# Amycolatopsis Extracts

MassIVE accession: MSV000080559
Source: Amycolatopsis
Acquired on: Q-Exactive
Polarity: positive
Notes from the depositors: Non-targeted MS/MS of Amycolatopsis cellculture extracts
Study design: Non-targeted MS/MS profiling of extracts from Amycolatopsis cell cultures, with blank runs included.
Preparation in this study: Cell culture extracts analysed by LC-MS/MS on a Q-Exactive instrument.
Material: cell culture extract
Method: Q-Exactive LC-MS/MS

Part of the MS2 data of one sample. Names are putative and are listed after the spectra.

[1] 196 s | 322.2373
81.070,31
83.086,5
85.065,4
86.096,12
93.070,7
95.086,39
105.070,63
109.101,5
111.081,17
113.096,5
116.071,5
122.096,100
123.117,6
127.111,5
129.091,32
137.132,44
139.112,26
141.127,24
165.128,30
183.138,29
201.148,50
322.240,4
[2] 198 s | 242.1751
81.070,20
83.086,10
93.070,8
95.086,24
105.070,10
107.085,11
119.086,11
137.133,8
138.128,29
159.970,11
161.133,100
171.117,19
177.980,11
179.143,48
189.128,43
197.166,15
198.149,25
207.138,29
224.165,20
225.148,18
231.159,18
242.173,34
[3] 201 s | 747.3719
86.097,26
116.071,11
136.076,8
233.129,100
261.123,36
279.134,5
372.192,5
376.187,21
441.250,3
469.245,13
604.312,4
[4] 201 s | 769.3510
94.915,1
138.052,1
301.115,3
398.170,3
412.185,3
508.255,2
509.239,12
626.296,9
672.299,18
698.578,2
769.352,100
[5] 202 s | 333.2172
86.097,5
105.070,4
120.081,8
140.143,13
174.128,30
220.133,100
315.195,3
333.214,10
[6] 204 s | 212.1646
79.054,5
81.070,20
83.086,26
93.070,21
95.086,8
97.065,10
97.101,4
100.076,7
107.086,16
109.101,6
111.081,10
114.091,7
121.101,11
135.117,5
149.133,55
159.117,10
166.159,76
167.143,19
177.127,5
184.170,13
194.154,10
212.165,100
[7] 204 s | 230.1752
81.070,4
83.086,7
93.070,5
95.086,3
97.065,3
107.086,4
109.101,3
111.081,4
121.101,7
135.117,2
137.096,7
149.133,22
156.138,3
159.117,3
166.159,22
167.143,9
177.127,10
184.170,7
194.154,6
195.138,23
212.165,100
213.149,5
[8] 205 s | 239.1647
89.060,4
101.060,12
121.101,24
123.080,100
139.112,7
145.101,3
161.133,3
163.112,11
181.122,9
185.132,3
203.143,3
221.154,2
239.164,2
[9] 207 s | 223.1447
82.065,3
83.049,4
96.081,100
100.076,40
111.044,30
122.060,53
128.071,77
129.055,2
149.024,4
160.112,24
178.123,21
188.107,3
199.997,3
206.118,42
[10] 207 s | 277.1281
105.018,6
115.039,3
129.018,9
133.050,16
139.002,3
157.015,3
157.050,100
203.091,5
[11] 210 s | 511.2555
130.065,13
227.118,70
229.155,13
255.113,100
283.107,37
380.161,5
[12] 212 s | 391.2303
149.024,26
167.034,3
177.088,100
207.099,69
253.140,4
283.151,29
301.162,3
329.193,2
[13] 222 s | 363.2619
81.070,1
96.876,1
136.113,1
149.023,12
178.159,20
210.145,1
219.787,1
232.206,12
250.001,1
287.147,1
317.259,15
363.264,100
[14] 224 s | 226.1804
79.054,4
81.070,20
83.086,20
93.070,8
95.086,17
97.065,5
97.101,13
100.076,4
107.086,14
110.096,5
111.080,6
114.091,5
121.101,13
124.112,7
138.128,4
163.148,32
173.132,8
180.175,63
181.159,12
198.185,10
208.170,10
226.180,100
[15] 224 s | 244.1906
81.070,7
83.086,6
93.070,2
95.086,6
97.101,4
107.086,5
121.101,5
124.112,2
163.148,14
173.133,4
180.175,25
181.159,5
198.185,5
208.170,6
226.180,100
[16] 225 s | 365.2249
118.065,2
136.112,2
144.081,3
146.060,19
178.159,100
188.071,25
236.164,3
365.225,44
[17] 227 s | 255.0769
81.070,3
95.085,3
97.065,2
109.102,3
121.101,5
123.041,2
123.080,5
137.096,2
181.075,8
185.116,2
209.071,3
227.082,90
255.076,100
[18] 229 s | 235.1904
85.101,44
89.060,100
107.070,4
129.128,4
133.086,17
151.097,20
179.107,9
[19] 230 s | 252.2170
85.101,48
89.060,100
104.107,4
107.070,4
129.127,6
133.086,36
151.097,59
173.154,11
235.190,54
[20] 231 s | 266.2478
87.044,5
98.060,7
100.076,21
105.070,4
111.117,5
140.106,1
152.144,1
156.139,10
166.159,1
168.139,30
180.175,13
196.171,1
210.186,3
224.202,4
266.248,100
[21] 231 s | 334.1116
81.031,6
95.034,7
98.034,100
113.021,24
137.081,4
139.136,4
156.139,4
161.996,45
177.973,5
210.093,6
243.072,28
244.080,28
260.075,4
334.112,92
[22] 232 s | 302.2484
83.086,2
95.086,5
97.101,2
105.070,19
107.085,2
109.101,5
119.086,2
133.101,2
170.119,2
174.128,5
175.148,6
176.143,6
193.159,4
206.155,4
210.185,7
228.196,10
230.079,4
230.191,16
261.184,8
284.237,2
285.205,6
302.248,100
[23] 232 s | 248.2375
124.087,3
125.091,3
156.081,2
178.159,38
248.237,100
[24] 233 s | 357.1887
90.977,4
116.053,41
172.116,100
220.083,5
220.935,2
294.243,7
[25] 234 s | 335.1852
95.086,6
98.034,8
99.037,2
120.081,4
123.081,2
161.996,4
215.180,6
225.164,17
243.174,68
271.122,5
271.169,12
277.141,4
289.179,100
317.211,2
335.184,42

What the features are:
1 (322.2373): Composition C19H32NO3+; not identified further.
Peaks: 81.070 = C6H9+; 83.086 = C6H11+; 86.096 = C5H12N+; 93.070 = C7H9+; 95.086 = C7H11+; 105.070 = C8H9+; 109.101 = C8H13+; 111.081 = C7H11O+; 113.096 = C7H13O+; 116.071 = C5H10NO2+; 122.096 = C8H12N+; 123.117 = C9H15+; 127.111 = C8H15O+; 129.091 = C7H13O2+; 137.132 = C10H17+; 139.112 = C9H15O+; 141.127 = C9H17O+; 165.128 = C11H17O+; 183.138 = C11H19O2+; 201.148 = C11H21O3+; 322.240 = C19H32NO3+ (precursor)
2 (242.1751): Composition C13H24NO3+; not identified further.
Peaks: 81.070 = C6H9+; 83.086 = C6H11+; 93.070 = C7H9+; 95.086 = C7H11+; 105.070 = C8H9+; 107.085 = C8H11+; 119.086 = C9H11+; 137.133 = C10H17+; 138.128 = C9H16N+; 161.133 = C12H17+; 171.117 = C13H15+; 179.143 = C12H19O+; 189.128 = C13H17O+; 198.149 = C11H20NO2+; 207.138 = C13H19O2+; 224.165 = C13H22NO2+; 225.148 = C13H21O3+; 242.173 = C13H24NO3+ (precursor)
3 (747.3719): Likely formula C39H50N6O9 ([M+H]+, ion C39H51N6O9+). Class: Polypeptides.
Peaks: 86.097 = C5H12N+; 116.071 = C5H10NO2+; 136.076 = C8H10NO+; 233.129 = C13H17N2O2+; 261.123 = C14H17N2O3+; 279.134 = C14H19N2O4+; 372.192 = C20H26N3O4+; 376.187 = C19H26N3O5+
Structure candidates for C39H50N6O9 [M+H]+, most likely first: CC(C)CC(NC(=O)C(Cc1ccccc1)NC(=O)C1CCC(=O)N1)C(=O)N1CCCC1C(=O)NC(Cc1ccc(O)cc1)C(=O)N1CCCC1C(=O)O (in silico): 18%; something else: 82%
4 (769.3510): Likely formula C39H50N6O9 ([M+Na]+, ion C39H50N6NaO9+). Class: Polypeptides.
Peaks: 138.052 = C5H9NNaO2+; 672.299 = C34H43N5NaO8+; 769.352 = C39H50N6NaO9+ (precursor)
5 (333.2172): Tentative composition C19H29N2O3+. Another ion of the same compound would help confirm this.
Peaks: 86.097 = C5H12N+; 120.081 = C8H10N+; 140.143 = C9H18N+; 174.128 = C12H16N+; 220.133 = C13H18NO2+; 333.214 = C19H29N2O3+ (precursor)
6 (212.1646): Composition C12H22NO2+; not identified further.
Peaks: 79.054 = C6H7+; 81.070 = C6H9+; 83.086 = C6H11+; 93.070 = C7H9+; 95.086 = C7H11+; 97.065 = C6H9O+; 97.101 = C7H13+; 100.076 = C5H10NO+; 107.086 = C8H11+; 109.101 = C8H13+; 111.081 = C7H11O+; 114.091 = C6H12NO+; 121.101 = C9H13+; 135.117 = C10H15+; 149.133 = C11H17+; 159.117 = C12H15+; 166.159 = C11H20N+; 167.143 = C11H19O+; 177.127 = C12H17O+; 184.170 = C11H22NO+; 194.154 = C12H20NO+; 212.165 = C12H22NO2+ (precursor)
7 (230.1752): Likely formula C12H23NO3 ([M+H]+, ion C12H24NO3+). Class: Fatty Acyls.
Peaks: 81.070 = C6H9+; 83.086 = C6H11+; 93.070 = C7H9+; 107.086 = C8H11+; 121.101 = C9H13+; 137.096 = C9H13O+; 149.133 = C11H17+; 166.159 = C11H20N+; 167.143 = C11H19O+; 177.127 = C12H17O+; 184.170 = C11H22NO+; 194.154 = C12H20NO+; 195.138 = C12H19O2+; 212.165 = C12H22NO2+; 213.149 = C12H21O3+
Structure candidates for C12H23NO3 [M+H]+, most likely first: 12-amino-12-oxododecanoic acid, NC(=O)CCCCCCCCCCC(=O)O (in silico): 21%; something else: 79%
8 (239.1647): Composition C14H23O3+; not identified further.
Peaks: 101.060 = C5H9O2+; 121.101 = C9H13+; 123.080 = C8H11O+; 139.112 = C9H15O+; 163.112 = C11H15O+; 181.122 = C11H17O2+; 239.164 = C14H23O3+ (precursor)
9 (223.1447): The ion is best explained as C12H19N2O2+.
Peaks: 96.081 = C6H10N+; 100.076 = C5H10NO+; 111.044 = C6H7O2+; 122.060 = C7H8NO+; 128.071 = C6H10NO2+; 160.112 = C11H14N+; 178.123 = C11H16NO+; 206.118 = C12H16NO2+
10 (277.1281): Putatively Triethyl citrate (C12H20O7, [M+H]+): CCOC(=O)CC(O)(CC(=O)OCC)C(=O)OCC. Belongs to Carboxylic acids and derivatives.
Peaks: 105.018 = C3H5O4+; 115.039 = C5H7O3+; 129.018 = C5H5O4+; 133.050 = C5H9O4+; 157.050 = C7H9O4+; 203.091 = C9H15O5+
11 (511.2555): Likely formula C27H34N4O6 ([M+H]+, ion C27H35N4O6+).
Peaks: 130.065 = C9H8N+; 227.118 = C14H15N2O+; 229.155 = C11H21N2O3+; 255.113 = C15H15N2O2+; 283.107 = C16H15N2O3+; 380.161 = C21H22N3O4+
12 (391.2303): Hexa(methoxymethyl)melamine, C15H30N6O6, [M+H]+, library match (level 2). SMILES COCN(COC)c1nc(N(COC)COC)nc(N(COC)COC)n1. Belongs to Organonitrogen compounds.
Peaks: 177.088 = C7H9N6+; 207.099 = C8H11N6O+; 253.140 = C9H21N2O6+; 301.162 = C11H21N6O4+; 329.193 = C13H25N6O4+
13 (363.2619): Composition C21H35N2O3+; not identified further.
Peaks: 81.070 = C6H9+; 136.113 = C9H14N+; 149.023 = C8H5O3+; 178.159 = C12H20N+; 232.206 = C16H26N+; 317.259 = C20H33N2O+; 363.264 = C21H35N2O3+ (precursor)
14 (226.1804): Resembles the [M+H-H2O]+ spectrum of Brassylic acid (O=C(O)CCCCCCCCCCCC(=O)O, m/z 227.1642); the precursor differs by +HN -O. 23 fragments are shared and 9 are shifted. Ion formula C13H24NO2+. Most simply O replaced by NH (such as acid to amide), position undetermined. The scaffold is a hypothesis. May be an in-source fragment of 15.
Peaks: 79.054 = C6H7+; 81.070 = C6H9+; 83.086 = C6H11+; 93.070 = C7H9+; 95.086 = C7H11+; 97.065 = C6H9O+; 97.101 = C7H13+; 100.076 = C5H10NO+; 107.086 = C8H11+; 110.096 = C7H12N+; 111.080 = C7H11O+; 114.091 = C6H12NO+; 121.101 = C9H13+; 124.112 = C8H14N+; 138.128 = C9H16N+; 163.148 = C12H19+; 173.132 = C13H17+; 180.175 = C12H22N+; 181.159 = C12H21O+; 208.170 = C13H22NO+; 226.180 = C13H24NO2+ (precursor)
15 (244.1906): Likely formula C13H25NO3 ([M+H]+, ion C13H26NO3+). Class: Fatty Acyls.
Peaks: 81.070 = C6H9+; 83.086 = C6H11+; 95.086 = C7H11+; 97.101 = C7H13+; 107.086 = C8H11+; 121.101 = C9H13+; 163.148 = C12H19+; 180.175 = C12H22N+; 181.159 = C12H21O+; 198.185 = C12H24NO+; 208.170 = C13H22NO+; 226.180 = C13H24NO2+
Structure candidates for C13H25NO3 [M+H]+, most likely first: 13-amino-13-oxotridecanoic acid, NC(=O)CCCCCCCCCCCC(=O)O (in silico): 21%; something else: 79%
16 (365.2249): Composition C23H29N2O2+; not identified further.
Peaks: 146.060 = C9H8NO+; 178.159 = C12H20N+; 188.071 = C11H10NO2+; 365.225 = C23H29N2O2+ (precursor)
17 (255.0769): Composition C14H11N2O3+; not identified further.
Peaks: 181.075 = C12H9N2+; 227.082 = C13H11N2O2+; 255.076 = C14H11N2O3+ (precursor)
18 (235.1904): Composition C12H27O4+; not identified further. Class: Organooxygen compounds.
Peaks: 85.101 = C6H13+; 89.060 = C4H9O2+; 133.086 = C6H13O3+; 151.097 = C6H15O4+
19 (252.2170): Likely formula C12H26O4 ([M+NH4]+, ion C12H30NO4+). Class: Organooxygen compounds.
Peaks: 85.101 = C6H13+; 89.060 = C4H9O2+; 129.127 = C8H17O+; 133.086 = C6H13O3+; 151.097 = C6H15O4+; 173.154 = C10H21O2+; 235.190 = C12H27O4+
Structure candidates for C12H26O4 [M+NH4]+, most likely first: 2-[2-(2-hexoxyethoxy)ethoxy]ethanol, CCCCCCOCCOCCOCCO: 30%; 2-[2-[2-(4-methylpentoxy)ethoxy]ethoxy]ethanol, CC(C)CCCOCCOCCOCCO: 4%; something else: 66%
20 (266.2478): Composition C17H32NO+; not identified further.
Peaks: 98.060 = C5H8NO+; 100.076 = C5H10NO+; 105.070 = C8H9+; 111.117 = C8H15+; 156.139 = C9H18NO+; 168.139 = C10H18NO+; 180.175 = C12H22N+; 210.186 = C13H24NO+; 224.202 = C14H26NO+; 266.248 = C17H32NO+ (precursor)
21 (334.1116): No confident match or formula.
22 (302.2484): Composition C20H32NO+; not identified further.
Peaks: 83.086 = C6H11+; 95.086 = C7H11+; 97.101 = C7H13+; 105.070 = C8H9+; 107.085 = C8H11+; 109.101 = C8H13+; 119.086 = C9H11+; 133.101 = C10H13+; 174.128 = C12H16N+; 175.148 = C13H19+; 176.143 = C12H18N+; 193.159 = C13H21O+; 206.155 = C13H20NO+; 210.185 = C13H24NO+; 230.191 = C16H24N+; 284.237 = C20H30N+; 302.248 = C20H32NO+ (precursor)
23 (248.2375): Composition C17H30N+; not identified further.
Peaks: 178.159 = C12H20N+; 248.237 = C17H30N+ (precursor)
24 (357.1887): Unknown.
25 (335.1852): Likely formula C19H26O5 ([M+H]+, ion C19H27O5+).
Peaks: 95.086 = C7H11+; 215.180 = C16H23+; 225.164 = C17H21+; 243.174 = C17H23O+; 271.169 = C18H23O2+; 289.179 = C18H25O3+; 335.184 = C19H27O5+ (precursor)
